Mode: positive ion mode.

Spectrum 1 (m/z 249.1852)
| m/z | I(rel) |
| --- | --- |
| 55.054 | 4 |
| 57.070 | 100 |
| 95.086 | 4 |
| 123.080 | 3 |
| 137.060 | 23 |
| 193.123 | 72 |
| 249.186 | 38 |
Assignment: Ion formula C16H25O2+; adduct and structure open. RT 600 s.

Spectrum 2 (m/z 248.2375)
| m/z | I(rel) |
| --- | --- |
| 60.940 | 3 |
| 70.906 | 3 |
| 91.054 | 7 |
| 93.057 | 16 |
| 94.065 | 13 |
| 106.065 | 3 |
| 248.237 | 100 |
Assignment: Ion formula C17H30N+; adduct and structure open. Class: Pyridines and derivatives. RT 601 s.

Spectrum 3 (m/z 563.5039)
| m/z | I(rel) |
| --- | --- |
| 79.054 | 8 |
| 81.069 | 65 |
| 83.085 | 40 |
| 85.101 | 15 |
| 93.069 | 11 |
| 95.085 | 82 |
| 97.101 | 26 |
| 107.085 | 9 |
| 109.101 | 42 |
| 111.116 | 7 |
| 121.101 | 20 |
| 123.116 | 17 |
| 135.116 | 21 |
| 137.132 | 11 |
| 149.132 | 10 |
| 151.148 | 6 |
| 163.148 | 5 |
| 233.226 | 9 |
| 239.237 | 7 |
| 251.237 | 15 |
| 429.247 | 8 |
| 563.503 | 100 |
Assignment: Ion formula C36H67O4+; adduct and structure open. Class: Glycerolipids. RT 602 s.

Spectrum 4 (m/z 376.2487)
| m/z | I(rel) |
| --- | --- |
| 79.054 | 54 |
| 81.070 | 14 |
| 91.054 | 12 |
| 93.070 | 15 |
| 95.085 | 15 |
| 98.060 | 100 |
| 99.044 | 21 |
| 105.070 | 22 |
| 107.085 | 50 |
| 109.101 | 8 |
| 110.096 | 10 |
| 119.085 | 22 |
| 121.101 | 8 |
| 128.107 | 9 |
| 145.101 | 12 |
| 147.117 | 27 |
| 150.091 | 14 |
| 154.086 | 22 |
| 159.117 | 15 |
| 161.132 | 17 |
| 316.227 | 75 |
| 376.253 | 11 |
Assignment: Ion formula C22H34NO4+; adduct and structure open. RT 604 s.

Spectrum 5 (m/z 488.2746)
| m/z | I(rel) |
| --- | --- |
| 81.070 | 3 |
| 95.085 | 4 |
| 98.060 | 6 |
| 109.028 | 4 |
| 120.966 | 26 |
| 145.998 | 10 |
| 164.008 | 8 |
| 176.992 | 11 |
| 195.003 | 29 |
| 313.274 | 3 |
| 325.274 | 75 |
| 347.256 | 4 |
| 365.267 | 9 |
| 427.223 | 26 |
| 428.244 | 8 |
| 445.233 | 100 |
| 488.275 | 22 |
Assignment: Ion C22H44NNaO7P+, likely [M+Na]+ of C22H44NO7P; structure open. Class: Glycerophospholipids. RT 606 s.

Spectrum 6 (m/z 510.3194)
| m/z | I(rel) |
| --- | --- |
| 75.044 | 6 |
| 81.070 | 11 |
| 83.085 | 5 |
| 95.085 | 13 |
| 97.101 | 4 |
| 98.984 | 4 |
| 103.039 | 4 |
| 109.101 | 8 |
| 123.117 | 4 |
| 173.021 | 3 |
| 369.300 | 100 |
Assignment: Ion formula C24H49NO8P+; adduct and structure open. Class: Glycerophospholipids. RT 608 s.

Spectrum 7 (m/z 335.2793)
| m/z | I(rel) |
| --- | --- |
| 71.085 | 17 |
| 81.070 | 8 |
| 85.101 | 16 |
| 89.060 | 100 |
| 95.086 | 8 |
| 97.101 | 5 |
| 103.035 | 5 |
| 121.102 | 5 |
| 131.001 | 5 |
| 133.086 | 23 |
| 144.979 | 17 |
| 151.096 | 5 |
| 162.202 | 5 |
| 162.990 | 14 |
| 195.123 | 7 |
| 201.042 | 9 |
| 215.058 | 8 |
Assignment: Ion C18H39O5+, likely [M+H]+ of C18H38O5; structure open. Class: Organooxygen compounds. RT 613 s.
Chance of each structure for C18H38O5 [M+H]+: 2-[2-[2-(2-decoxyethoxy)ethoxy]ethoxy]ethanol, CCCCCCCCCCOCCOCCOCCOCCO, p=44% | 2-[2-[2-[2-(8-methylnonoxy)ethoxy]ethoxy]ethoxy]ethanol, CC(C)CCCCCCCOCCOCCOCCOCCO, p=4% | 2-[2-[2-[2-(3-methylnonoxy)ethoxy]ethoxy]ethoxy]ethanol, CCCCCCC(C)CCOCCOCCOCCOCCO, p=3% | something else, p=49%

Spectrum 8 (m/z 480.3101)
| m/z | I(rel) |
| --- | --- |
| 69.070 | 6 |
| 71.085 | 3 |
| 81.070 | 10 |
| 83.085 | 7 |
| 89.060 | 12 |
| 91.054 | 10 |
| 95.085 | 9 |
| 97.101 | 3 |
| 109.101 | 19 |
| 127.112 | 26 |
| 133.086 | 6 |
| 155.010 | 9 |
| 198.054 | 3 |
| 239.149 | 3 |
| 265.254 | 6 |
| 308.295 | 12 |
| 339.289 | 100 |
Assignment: [M+H]+ of LPE 18:1, C23H46NO7P (rule-based lipid annotation). The chain is known only by its carbons and double bonds. RT 623 s.

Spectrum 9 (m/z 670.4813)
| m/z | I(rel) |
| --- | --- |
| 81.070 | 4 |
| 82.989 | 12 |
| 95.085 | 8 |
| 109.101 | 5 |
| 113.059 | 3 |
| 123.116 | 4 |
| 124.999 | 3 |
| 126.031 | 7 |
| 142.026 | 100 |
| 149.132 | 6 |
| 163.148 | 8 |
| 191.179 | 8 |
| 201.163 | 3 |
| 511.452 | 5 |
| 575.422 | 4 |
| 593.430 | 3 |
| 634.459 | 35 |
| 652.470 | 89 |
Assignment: Best formula C37H68NO7P as [M+H]+; not identified further. RT 625 s.

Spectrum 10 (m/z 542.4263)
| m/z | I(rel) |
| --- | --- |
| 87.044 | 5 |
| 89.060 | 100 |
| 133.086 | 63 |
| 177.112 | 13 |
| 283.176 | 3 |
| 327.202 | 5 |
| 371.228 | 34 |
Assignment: Ion C27H60NO9+, likely [M+NH4]+ of C27H56O9; structure open. Class: Organooxygen compounds. RT 628 s.
Chance of each structure for C27H56O9 [M+NH4]+: CCCCCCCCCCCOCCOCCOCCOCCOCCOCCOCCOCCO, p=18% | CCCCCCCCCC(C)OCCOCCOCCOCCOCCOCCOCCOCCO (in silico), p=10% | CCCCCCCCC(CC)OCCOCCOCCOCCOCCOCCOCCOCCO (in silico), p=4% | something else, p=68%

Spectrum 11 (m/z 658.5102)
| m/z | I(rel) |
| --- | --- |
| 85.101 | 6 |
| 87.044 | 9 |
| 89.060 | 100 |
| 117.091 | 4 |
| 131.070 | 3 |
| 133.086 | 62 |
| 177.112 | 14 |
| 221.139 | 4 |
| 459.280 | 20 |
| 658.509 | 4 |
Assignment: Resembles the [M+NH4]+ spectrum of Polidocanol (CCCCCCCCCCCCOCCOCCOCCOCCOCCOCCOCCOCCOCCO, m/z 600.4681); the precursor differs by +C3H6O. 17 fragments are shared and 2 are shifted. That gives C33H68O11 ([M+NH4]+). The scaffold is a hypothesis. RT 647 s.

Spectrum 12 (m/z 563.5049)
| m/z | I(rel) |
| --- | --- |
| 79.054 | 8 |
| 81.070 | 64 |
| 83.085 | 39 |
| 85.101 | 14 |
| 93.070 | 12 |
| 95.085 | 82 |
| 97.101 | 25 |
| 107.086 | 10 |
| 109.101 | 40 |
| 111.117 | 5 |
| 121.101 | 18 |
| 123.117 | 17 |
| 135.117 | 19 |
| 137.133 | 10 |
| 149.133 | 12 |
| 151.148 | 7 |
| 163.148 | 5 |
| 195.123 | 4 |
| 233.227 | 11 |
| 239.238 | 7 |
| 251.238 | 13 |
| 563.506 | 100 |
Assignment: Ion formula C36H67O4+; adduct and structure open. Class: Glycerolipids. RT 649 s.

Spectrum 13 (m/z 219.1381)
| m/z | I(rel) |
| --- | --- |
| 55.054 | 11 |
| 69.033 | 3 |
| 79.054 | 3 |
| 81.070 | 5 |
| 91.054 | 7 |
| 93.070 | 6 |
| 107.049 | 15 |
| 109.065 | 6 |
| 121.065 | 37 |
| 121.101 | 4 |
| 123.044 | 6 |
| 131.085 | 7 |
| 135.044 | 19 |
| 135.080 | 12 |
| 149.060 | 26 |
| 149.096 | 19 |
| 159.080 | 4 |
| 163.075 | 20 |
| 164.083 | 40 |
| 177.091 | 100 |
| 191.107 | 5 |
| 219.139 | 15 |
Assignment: Ion formula C14H19O2+; adduct and structure open. RT 653 s.
Chance of each structure: 2,2,7,7-tetramethyl-3,6-dihydrofuro[3,2-g][1]benzofuran, CC1(C)Cc2ccc3c(c2O1)OC(C)(C)C3 as [M+H]+, p=23% | 2,2-dimethyl-7-(2-methylprop-2-enoxy)-3H-1-benzofuran, C=C(C)COc1cccc2c1OC(C)(C)C2 as [M+H]+, p=5% | CC(C)(O)COc1cccc2c1OC(C)(C)C2 as [M+H-H2O]+, p=4% | 3,7-dimethyl-2,3,4,7,8,9-hexahydropyrano[2,3-g]chromene, CC1COc2cc3c(cc2C1)OC(C)CC3 as [M+H]+, p=3% | something else, p=65%

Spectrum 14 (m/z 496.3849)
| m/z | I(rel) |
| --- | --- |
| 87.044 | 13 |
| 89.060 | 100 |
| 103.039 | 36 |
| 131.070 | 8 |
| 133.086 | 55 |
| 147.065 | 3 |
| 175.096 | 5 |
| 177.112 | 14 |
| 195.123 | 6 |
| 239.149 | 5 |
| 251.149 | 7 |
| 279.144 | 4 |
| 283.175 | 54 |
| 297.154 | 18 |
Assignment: Ion C25H54NO8+, likely [M+NH4]+ of C25H50O8; structure open. Class: Carboxylic acids and derivatives. RT 661 s.
Chance of each structure for C25H50O8 [M+NH4]+: CCCCCCCCCCCCCOCCOCCOCCOCCOCCOCC(=O)O, p=7% | CCCCCCCCCCCCCOC(=O)COCCOCCOCCOCCOCCO (in silico), p=3% | something else, p=90%

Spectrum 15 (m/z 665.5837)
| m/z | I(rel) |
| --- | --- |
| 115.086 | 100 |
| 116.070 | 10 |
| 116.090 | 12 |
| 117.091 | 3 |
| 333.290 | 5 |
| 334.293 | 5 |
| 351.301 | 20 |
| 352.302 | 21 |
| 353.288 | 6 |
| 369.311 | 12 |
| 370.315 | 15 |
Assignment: Ion C40H77N2O5+, likely [M+H]+ of C40H76N2O5; structure open. Class: Carboxylic acids and derivatives. RT 663 s.
Chance of each structure for C40H76N2O5 [M+H]+: CCCCCCCCCCCCCC(CC(=O)NC(CCCN)C(=O)O)OC(=O)CCCCCCCCCC1CC1CCCCCC, p=10% | CCCCCCCCCC=CCCCCCCCC(=O)OC(CCCCCCCC)CCCCCCC(=O)NC(CCCN)C(=O)O, p=8% | something else, p=82%

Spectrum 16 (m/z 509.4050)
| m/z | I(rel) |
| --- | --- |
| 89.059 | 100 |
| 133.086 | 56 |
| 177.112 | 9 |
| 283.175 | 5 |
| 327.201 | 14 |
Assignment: Ion C27H57O8+, likely [M+H]+ of C27H56O8; structure open. Class: Organooxygen compounds. RT 665 s.
Chance of each structure for C27H56O8 [M+H]+: CCCCCCCCCCCCCOCCOCCOCCOCCOCCOCCOCCO, p=17% | CCCCCCCCCCCC(C)OCCOCCOCCOCCOCCOCCOCCO (in silico), p=8% | CC(C)CCCCCCCCCCOCCOCCOCCOCCOCCOCCOCCO, p=4% | something else, p=71%

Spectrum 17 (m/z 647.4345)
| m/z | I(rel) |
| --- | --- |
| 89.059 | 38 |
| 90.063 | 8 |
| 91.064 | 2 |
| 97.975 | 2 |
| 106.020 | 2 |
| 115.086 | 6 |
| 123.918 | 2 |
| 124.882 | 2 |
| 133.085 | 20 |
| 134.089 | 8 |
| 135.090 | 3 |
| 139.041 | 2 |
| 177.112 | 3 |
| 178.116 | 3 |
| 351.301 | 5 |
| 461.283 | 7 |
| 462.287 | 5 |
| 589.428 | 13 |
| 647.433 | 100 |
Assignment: Ion C32H64NaO11+, likely [M+Na]+ of C32H64O11; structure open. Class: Carboxylic acids and derivatives. Another ion of the same compound would help confirm this. RT 672 s.

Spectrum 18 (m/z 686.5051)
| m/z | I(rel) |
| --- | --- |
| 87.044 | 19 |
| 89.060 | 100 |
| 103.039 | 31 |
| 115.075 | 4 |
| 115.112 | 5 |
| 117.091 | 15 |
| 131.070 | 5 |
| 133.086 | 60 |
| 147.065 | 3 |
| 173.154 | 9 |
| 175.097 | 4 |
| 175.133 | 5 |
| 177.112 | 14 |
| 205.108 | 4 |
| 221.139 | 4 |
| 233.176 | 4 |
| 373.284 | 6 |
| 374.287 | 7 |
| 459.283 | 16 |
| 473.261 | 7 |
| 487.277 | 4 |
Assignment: Ion C34H72NO12+, likely [M+NH4]+ of C34H68O12; structure open. RT 674 s.
Chance of each structure for C34H68O12 [M+NH4]+: CCCCCCCCCCCCCC(=O)OCCOCCOCCOCCOCCOCCOCCOCCOCCOCCO, p=48% | CCCCCCCCCCCCCCOCCOCCOCCOCCOCCOCCOCCOCCOCCOCC(=O)O, p=3% | something else, p=49%

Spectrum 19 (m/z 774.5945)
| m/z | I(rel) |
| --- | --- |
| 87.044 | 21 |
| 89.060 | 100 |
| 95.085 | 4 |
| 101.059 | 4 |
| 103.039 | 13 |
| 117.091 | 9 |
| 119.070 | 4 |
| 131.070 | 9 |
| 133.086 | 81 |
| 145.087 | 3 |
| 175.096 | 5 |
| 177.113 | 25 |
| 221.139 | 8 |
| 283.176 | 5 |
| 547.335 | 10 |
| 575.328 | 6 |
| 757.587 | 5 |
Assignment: Ion C39H84NO13+, likely [M+NH4]+ of C39H80O13; structure open. Class: Organooxygen compounds. RT 675 s.
Chance of each structure for C39H80O13 [M+NH4]+: CCCCCCCCCCCCCCCOCCOCCOCCOCCOCCOCCOCCOCCOCCOCCOCCOCCO, p=49% | something else, p=51%

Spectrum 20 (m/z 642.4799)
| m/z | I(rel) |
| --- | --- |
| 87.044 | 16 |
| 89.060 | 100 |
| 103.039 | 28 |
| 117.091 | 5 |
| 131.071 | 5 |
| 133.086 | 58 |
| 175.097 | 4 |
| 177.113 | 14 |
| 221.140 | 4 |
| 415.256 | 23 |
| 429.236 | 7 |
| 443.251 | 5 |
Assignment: Ion C32H68NO11+, likely [M+NH4]+ of C32H64O11; structure open. Class: Carboxylic acids and derivatives. RT 675 s.
Chance of each structure for C32H64O11 [M+NH4]+: CCCCCCCCCCCCCCOC(=O)COCCOCCOCCOCCOCCOCCOCCOCCO (in silico), p=10% | CCCCCCCCCCOCCOCCOCCOCCOCCOCCOCCOCCOCC(=O)OC(C)(C)C, p=4% | something else, p=86%

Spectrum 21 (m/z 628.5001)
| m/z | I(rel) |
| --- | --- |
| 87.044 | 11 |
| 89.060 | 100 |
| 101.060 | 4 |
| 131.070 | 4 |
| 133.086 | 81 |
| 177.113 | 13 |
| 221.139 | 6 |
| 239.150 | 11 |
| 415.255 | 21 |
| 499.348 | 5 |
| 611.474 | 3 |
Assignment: Ion C32H70NO10+, likely [M+NH4]+ of C32H66O10; structure open. Class: Organooxygen compounds. RT 677 s.
Chance of each structure for C32H66O10 [M+NH4]+: CCCCCCCCCCCCCCOCCOCCOCCOCCOCCOCCOCCOCCOCCO, p=50% | something else, p=50%

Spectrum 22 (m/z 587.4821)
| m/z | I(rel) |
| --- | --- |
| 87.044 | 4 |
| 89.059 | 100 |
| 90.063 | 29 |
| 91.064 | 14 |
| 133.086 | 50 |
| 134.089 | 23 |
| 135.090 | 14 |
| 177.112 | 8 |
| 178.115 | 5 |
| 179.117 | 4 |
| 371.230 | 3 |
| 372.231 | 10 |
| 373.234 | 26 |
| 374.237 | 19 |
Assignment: Not annotated. RT 681 s.

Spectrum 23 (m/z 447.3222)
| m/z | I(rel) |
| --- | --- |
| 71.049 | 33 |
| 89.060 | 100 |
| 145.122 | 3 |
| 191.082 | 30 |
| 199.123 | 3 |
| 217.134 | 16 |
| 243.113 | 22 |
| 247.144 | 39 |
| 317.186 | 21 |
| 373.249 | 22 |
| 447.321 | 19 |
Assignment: Tentative composition C26H43N2O4+. RT 682 s.

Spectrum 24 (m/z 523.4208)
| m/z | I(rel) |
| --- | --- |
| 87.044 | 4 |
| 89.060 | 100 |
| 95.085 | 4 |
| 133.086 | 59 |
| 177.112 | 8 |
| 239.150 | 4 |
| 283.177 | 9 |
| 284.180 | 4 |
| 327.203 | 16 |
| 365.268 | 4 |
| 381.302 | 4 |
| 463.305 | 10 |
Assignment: Ion C28H59O8+, likely [M+H]+ of C28H58O8; structure open. Class: Organooxygen compounds. RT 685 s.
Chance of each structure for C28H58O8 [M+H]+: CCCCCCCCCCCCCCOCCOCCOCCOCCOCCOCCOCCO, p=47% | something else, p=53%

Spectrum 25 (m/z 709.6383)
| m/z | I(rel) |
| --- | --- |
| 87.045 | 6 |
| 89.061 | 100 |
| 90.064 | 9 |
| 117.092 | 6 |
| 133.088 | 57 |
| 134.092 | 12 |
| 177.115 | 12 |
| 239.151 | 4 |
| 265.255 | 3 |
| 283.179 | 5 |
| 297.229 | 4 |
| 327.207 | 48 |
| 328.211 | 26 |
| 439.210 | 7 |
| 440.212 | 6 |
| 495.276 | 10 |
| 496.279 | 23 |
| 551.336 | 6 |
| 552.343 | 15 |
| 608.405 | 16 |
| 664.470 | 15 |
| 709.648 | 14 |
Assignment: No confident match or formula. RT 691 s.

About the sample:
Sample origin: Burkholderia
Mass spectrometer: Orbitrap ID-X
Study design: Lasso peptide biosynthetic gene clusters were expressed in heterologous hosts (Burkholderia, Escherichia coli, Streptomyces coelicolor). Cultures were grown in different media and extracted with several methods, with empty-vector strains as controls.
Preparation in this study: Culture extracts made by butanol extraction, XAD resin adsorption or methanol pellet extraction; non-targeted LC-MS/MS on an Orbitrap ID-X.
Sample metadata: method: Orbitrap ID-X LC-MS/MS; medium: M9; extract: butanol
Study: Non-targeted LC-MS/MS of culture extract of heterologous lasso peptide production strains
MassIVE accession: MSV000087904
